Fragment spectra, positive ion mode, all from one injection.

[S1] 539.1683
peak 84.9593 62
peak 147.0025 49
peak 163.1432 100
peak 213.0536 93 = C13H9O3+
peak 253.1134 50
peak 261.1031 98
peak 281.0785 999 = C15H14NaO4+
peak 282.0815 184
peak 284.1072 56
peak 285.0497 68
peak 299.0866 61
peak 311.1282 129 = C19H19O4+
peak 311.2285 63
peak 313.0422 108
peak 331.0483 267
peak 332.0560 97
peak 349.0623 306
peak 374.0355 68
peak 386.1074 119
peak 386.1366 74
peak 417.1090 55 = C26H18NaO4+
peak 492.6689 68
-> Ion formula C30H28NaO8+; adduct and structure open. (p = 0.96). It comes off at 64 s.

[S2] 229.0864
peak 131.0487 26 = C9H7O+ loss of C5H6O2
peak 147.0440 17 = C9H7O2+ loss of C5H6O
peak 155.0856 14 = C12H11+ loss of C2H2O3
peak 157.0650 6 = C11H9O+ loss of C3H4O2
peak 158.0724 9
peak 159.0435 52 = C10H7O2+ loss of C4H6O
peak 173.0596 14 = C11H9O2+ loss of C3H4O
peak 173.0960 9 = C12H13O+ loss of C2O2
peak 175.0390 145 = C10H7O3+ loss of C4H6
peak 176.0429 19
peak 185.0591 8 = C12H9O2+ loss of C2H4O
peak 186.0681 12
peak 187.0395 68 = C11H7O3+ loss of C3H6
peak 187.0757 17 = C12H11O2+ loss of C2H2O
peak 188.0425 12
peak 189.0539 10 = C11H9O3+ loss of C3H4
peak 201.0547 24 = C12H9O3+ loss of C2H4
peak 201.0912 8 = C13H13O2+ loss of CO
peak 211.0757 18 = C14H11O2+ loss of H2O
peak 213.0554 31 = C13H9O3+ loss of CH4
peak 214.0609 22
peak 229.0866 999 = C14H13O3+ precursor
-> Ion formula C14H13O3+; adduct and structure open. Likely class: Coumarins and derivatives. (p = 1.00). It comes off at 150 s.

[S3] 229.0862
peak 131.0496 22 = C9H7O+ loss of C5H6O2
peak 145.0646 7 = C10H9O+ loss of C4H4O2
peak 147.0441 15 = C9H7O2+ loss of C5H6O
peak 155.0860 8 = C12H11+ loss of C2H2O3
peak 159.0441 34 = C10H7O2+ loss of C4H6O
peak 171.0441 6 = C11H7O2+ loss of C3H6O
peak 173.0591 13 = C11H9O2+ loss of C3H4O
peak 173.0963 7 = C12H13O+ loss of C2O2
peak 175.0391 125 = C10H7O3+ loss of C4H6
peak 176.0415 19
peak 185.0592 7 = C12H9O2+ loss of C2H4O
peak 186.0657 7
peak 187.0388 51 = C11H7O3+ loss of C3H6
peak 187.0756 19 = C12H11O2+ loss of C2H2O
peak 188.0424 7
peak 201.0531 15
peak 201.0907 10 = C13H13O2+ loss of CO
peak 211.0757 10 = C14H11O2+ loss of H2O
peak 213.0547 29 = C13H9O3+ loss of CH4
peak 214.0625 23 = C13H10O3+•
peak 215.0647 9
peak 229.0864 999 = C14H13O3+ precursor
-> Ion formula C14H13O3+; adduct and structure open. Likely class: Coumarins and derivatives. (p = 1.00). It comes off at 250 s.

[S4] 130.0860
peak 84.0811 412 = C5H10N+ loss of CH2O2
peak 101.0563 25
peak 111.9770 32
peak 130.0876 999 = C6H12NO2+ precursor
-> Ion C6H12NO2+, likely [M+H]+ of C6H11NO2; structure open. (p = 0.94). It comes off at 444 s.

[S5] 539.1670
peak 161.1341 105
peak 165.0669 47
peak 183.0701 48
peak 229.0499 42 = C13H9O4+
peak 229.0914 57 = C7H17O8+
peak 236.0705 47
peak 251.0650 54
peak 252.0726 74
peak 259.0920 57
peak 281.0789 999 = C15H14NaO4+
peak 282.0848 336
peak 299.0916 204 = C17H15O5+
peak 313.0358 64
peak 314.0678 45
peak 322.1085 64
peak 331.0548 186
peak 349.0640 166
peak 350.0618 83
peak 373.1541 49 = C26H22NaO+
peak 427.0730 43
peak 498.4911 46
peak 536.1450 58
-> Ion formula C30H28NaO8+; adduct and structure open. (p = 0.98). It comes off at 128 s.

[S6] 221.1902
peak 81.0700 197 = C6H9+
peak 93.0705 154 = C7H9+
peak 95.0853 306 = C7H11+
peak 97.0637 78
peak 105.0699 117 = C8H9+
peak 107.0826 124
peak 121.1022 171
peak 123.1167 82 = C9H15+ loss of C6H10O
peak 133.0982 254
peak 134.1037 85
peak 135.1168 321 = C10H15+ loss of C5H10O
peak 136.1165 78
peak 146.1789 95
peak 147.1172 78 = C11H15+ loss of C4H10O
peak 157.0203 80
peak 159.0339 175
peak 162.1474 76
peak 177.1257 76
peak 203.1790 728 = C15H23+ loss of H2O
peak 204.1828 273
peak 218.0706 82
peak 221.1897 999 = C15H25O+ precursor
-> Ion formula C15H25O+; adduct and structure open. (p = 1.00). It comes off at 58 s.
Possible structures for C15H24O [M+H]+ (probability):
b-Caryophyllene oxide, C=C1CCC2OC2(C)CCC2C1CC2(C)C (6%)
Nootkatol, C=C(C)C1CCC2=CC(O)CC(C)C2(C)C1 (4%)
other (90%)

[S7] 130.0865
peak 84.0801 569 = C5H10N+ loss of CH2O2
peak 85.0706 93
peak 86.0954 108 = C5H12N+ loss of CO2
peak 104.0078 79
peak 111.0418 55
peak 112.9250 55
peak 113.9602 103
peak 130.0867 999 = C6H12NO2+ precursor
-> Ion C6H12NO2+, likely [M+H]+ of C6H11NO2; structure open. (p = 0.98). It comes off at 174 s.
Possible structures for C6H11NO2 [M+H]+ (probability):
Pipecolic acid, O=C(O)C1CCCCN1 (10%)
other (90%)

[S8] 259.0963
peak 161.0600 15
peak 171.0808 18 = C12H11O+ loss of C3H4O3
peak 173.0594 23 = C11H9O2+ loss of C4H6O2
peak 177.0547 31 = C10H9O3+ loss of C5H6O
peak 189.0544 84 = C11H9O3+ loss of C4H6O
peak 199.0740 21
peak 201.0538 92 = C12H9O3+ loss of C3H6O
peak 202.0265 27
peak 203.0321 29
peak 205.0504 68 = C11H9O4+ loss of C4H6
peak 213.0540 41 = C13H9O3+ loss of C2H6O
peak 217.0480 61
peak 217.0859 28 = C13H13O3+ loss of C2H2O
peak 227.0694 104 = C14H11O3+ loss of CH4O
peak 229.0494 390 = C13H9O4+ loss of C2H6
peak 229.0843 17
peak 230.0514 69
peak 241.0880 18
peak 243.0640 43 = C14H11O4+ loss of CH4
peak 243.0993 30
peak 244.0723 43 = C14H12O4+•
peak 259.0965 999 = C15H15O4+ precursor
-> Ion formula C15H15O4+; adduct and structure open. Likely class: Coumarins and derivatives. (p = 1.00). It comes off at 52 s.

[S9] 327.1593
peak 155.0829 22
peak 183.0820 22
peak 199.0773 15
peak 203.0340 19 = C11H7O4+
peak 211.0746 51 = C14H11O2+
peak 213.0556 16 = C13H9O3+
peak 217.0509 24
peak 229.0863 21 = C14H13O3+ loss of C6H10O
peak 239.0695 144 = C15H11O3+ loss of C5H12O
peak 240.0744 22
peak 241.0526 37
peak 243.0638 17 = C14H11O4+ loss of C6H12
peak 253.0872 46 = C16H13O3+ loss of C4H10O
peak 255.0680 30
peak 259.0967 42 = C15H15O4+ loss of C5H8
peak 271.0968 189 = C16H15O4+ loss of C4H8
peak 272.1030 20
peak 285.1151 124
peak 286.1166 22
peak 297.1143 122
peak 298.1190 21
peak 327.1588 999 = C20H23O4+ precursor
-> Ion C20H23O4+, likely [M+H]+ of C20H22O4; structure open. (p = 0.98). It comes off at 22 s.
Possible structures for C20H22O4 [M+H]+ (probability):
Dentatin, C=CC(C)(C)c1c2c(c(OC)c3ccc(=O)oc13)C=CC(C)(C)O2 (29%)
C=CC(C)(C)c1c(OC)c2c(c3ccc(=O)oc13)OC(C)(C)C=C2 (17%)
other (54%)

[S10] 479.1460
peak 251.0681 999 = C14H12NaO3+
peak 252.0710 157
peak 253.0735 18
peak 269.0786 172 = C14H14NaO4+
peak 270.0826 35
peak 371.1035 15
-> Ion formula C28H24NaO6+; adduct and structure open. (p = 0.99). It comes off at 52 s.

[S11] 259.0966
peak 146.0375 11
peak 161.0609 15
peak 171.0800 14 = C12H11O+ loss of C3H4O3
peak 177.0544 18 = C10H9O3+ loss of C5H6O
peak 189.0535 42 = C11H9O3+ loss of C4H6O
peak 199.0747 14 = C13H11O2+ loss of C2H4O2
peak 201.0543 58 = C12H9O3+ loss of C3H6O
peak 202.0240 15
peak 205.0500 64 = C11H9O4+ loss of C4H6
peak 213.0539 36 = C13H9O3+ loss of C2H6O
peak 217.0490 53 = C12H9O4+ loss of C3H6
peak 217.0852 16 = C13H13O3+ loss of C2H2O
peak 227.0708 122 = C14H11O3+ loss of CH4O
peak 228.0720 18
peak 229.0495 285 = C13H9O4+ loss of C2H6
peak 230.0518 53
peak 231.0998 15
peak 241.0840 12
peak 243.0671 28
peak 243.1015 22
peak 244.0735 42 = C14H12O4+•
peak 259.0974 999 = C15H15O4+ precursor
-> Ion formula C15H15O4+; adduct and structure open. Likely class: Coumarins and derivatives. (p = 1.00). It comes off at 82 s.

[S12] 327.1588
peak 155.0853 37 = C12H11+
peak 185.0606 36
peak 198.0703 27
peak 203.0340 25 = C11H7O4+
peak 211.0776 70
peak 213.0533 34
peak 217.0450 20
peak 227.0724 30
peak 229.0862 29 = C14H13O3+ loss of C6H10O
peak 239.0695 170 = C15H11O3+ loss of C5H12O
peak 241.0495 103 = C14H9O4+ loss of C6H14
peak 241.0844 31 = C15H13O3+ loss of C5H10O
peak 253.0868 66 = C16H13O3+ loss of C4H10O
peak 255.0627 33
peak 257.1166 23 = C16H17O3+ loss of C4H6O
peak 259.0910 34
peak 271.0972 266 = C16H15O4+ loss of C4H8
peak 272.0970 38
peak 285.1110 132 = C17H17O4+ loss of C3H6
peak 286.1171 44
peak 297.1119 195 = C18H17O4+ loss of C2H6
peak 327.1600 999 = C20H23O4+ precursor
-> Ion C20H23O4+, likely [M+H]+ of C20H22O4; structure open. (p = 0.97). It comes off at 53 s.
Possible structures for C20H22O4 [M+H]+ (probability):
Dentatin, C=CC(C)(C)c1c2c(c(OC)c3ccc(=O)oc13)C=CC(C)(C)O2 (29%)
C=CC(C)(C)c1c(OC)c2c(c3ccc(=O)oc13)OC(C)(C)C=C2 (17%)
other (54%)

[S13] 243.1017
peak 115.0529 50
peak 128.0622 70 = C10H8+•
peak 129.0679 35
peak 131.0489 305 = C9H7O+
peak 141.0687 31
peak 143.0476 48
peak 147.0440 46 = C9H7O2+ loss of C6H8O
peak 159.0441 152 = C10H7O2+ loss of C5H8O
peak 173.0607 133
peak 175.0398 162 = C10H7O3+ loss of C5H8
peak 177.0576 43
peak 185.0599 81 = C12H9O2+ loss of C3H6O
peak 187.0388 187 = C11H7O3+ loss of C4H8
peak 187.0699 32
peak 189.0552 691 = C11H9O3+ loss of C4H6
peak 190.0573 94
peak 197.0591 35 = C13H9O2+ loss of C2H6O
peak 201.0549 138 = C12H9O3+ loss of C3H6
peak 212.0886 41
peak 213.0555 83 = C13H9O3+ loss of C2H6
peak 229.0839 42
peak 243.1017 999 = C15H15O3+ precursor
-> Ion formula C15H15O3+; adduct and structure open. Likely class: Coumarins and derivatives. (p = 1.00). It comes off at 51 s.

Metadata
Mass spectrometer: maXis 4G
Sample: run type: blank; method: maXis 4G LC-MS
Study: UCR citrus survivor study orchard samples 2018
